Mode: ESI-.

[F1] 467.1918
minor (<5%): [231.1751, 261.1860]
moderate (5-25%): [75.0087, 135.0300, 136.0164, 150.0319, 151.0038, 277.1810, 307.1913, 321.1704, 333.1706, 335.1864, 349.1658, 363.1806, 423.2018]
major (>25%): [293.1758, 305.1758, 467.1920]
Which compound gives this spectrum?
Ion C23H31O10-, likely [M-H]- of C23H32O10; structure open. Confidence 0.75. CE 27.5.

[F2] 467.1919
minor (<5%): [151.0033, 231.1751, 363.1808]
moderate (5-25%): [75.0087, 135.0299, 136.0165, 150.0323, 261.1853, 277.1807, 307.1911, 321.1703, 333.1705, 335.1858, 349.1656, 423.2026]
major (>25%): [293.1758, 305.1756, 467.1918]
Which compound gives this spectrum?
Ion C23H31O10-, likely [M-H]- of C23H32O10; structure open. Confidence 0.75. CE 27.5.

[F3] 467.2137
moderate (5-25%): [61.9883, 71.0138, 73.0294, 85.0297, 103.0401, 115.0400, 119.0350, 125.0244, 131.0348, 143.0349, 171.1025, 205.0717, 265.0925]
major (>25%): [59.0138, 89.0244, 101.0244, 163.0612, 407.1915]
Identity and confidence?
Ion formula C20H35O12-; adduct and structure open. Confidence 1.00. CE 27.5.

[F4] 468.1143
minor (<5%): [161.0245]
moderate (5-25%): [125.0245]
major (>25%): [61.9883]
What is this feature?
The ion is best explained as C20H22NO12-. CE 27.5.

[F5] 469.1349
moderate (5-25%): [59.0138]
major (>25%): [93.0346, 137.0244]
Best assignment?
Tentative composition C21H25O12-. Confidence 0.88. CE 27.5.

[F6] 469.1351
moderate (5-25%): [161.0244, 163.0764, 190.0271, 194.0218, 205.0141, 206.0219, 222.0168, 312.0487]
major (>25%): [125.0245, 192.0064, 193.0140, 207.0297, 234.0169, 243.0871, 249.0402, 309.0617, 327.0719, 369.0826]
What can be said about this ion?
Ion C21H25O12-, likely [M-H]- of C21H26O12; structure open. Confidence 0.88. CE 27.5.

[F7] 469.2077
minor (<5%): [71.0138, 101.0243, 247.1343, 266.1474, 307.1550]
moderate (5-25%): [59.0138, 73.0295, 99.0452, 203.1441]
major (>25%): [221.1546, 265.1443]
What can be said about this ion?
Ion C23H33O10-, likely [M-H]- of C23H34O10; structure open. Class: Prenol lipids. Confidence 0.99. CE 27.5.

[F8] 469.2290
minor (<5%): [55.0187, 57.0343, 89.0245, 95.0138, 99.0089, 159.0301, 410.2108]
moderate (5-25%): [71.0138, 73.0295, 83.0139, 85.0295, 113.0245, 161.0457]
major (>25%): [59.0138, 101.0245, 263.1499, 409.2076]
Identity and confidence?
Ion formula C20H37O12-; adduct and structure open. Confidence 0.99. CE 27.5.

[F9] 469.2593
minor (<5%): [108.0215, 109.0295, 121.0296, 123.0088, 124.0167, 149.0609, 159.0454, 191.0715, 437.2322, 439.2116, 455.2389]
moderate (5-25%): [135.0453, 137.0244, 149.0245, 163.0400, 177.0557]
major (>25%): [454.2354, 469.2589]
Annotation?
Ion formula C28H37O6-; adduct and structure open. Confidence 0.98. CE 27.5.

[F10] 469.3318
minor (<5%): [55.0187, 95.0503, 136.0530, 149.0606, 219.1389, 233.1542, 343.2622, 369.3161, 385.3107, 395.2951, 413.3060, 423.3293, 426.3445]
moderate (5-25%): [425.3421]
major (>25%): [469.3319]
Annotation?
Ion formula C30H45O4-; adduct and structure open. Confidence 1.00. CE 27.5.

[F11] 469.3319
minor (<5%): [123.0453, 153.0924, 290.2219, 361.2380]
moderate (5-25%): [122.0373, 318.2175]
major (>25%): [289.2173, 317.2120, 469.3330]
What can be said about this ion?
Ion formula C30H45O4-; adduct and structure open. Confidence 0.95. CE 27.5.

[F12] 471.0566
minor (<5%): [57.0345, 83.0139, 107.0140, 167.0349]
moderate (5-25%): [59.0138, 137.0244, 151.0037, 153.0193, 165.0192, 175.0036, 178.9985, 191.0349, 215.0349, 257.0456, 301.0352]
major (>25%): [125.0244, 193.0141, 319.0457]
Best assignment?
Ion C22H15O12-, likely [M-H]- of C22H16O12; structure open. Confidence 1.00. CE 27.5.

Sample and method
Source given for the study: Ardisia japonica
Acquired on: Q Exactive
Project: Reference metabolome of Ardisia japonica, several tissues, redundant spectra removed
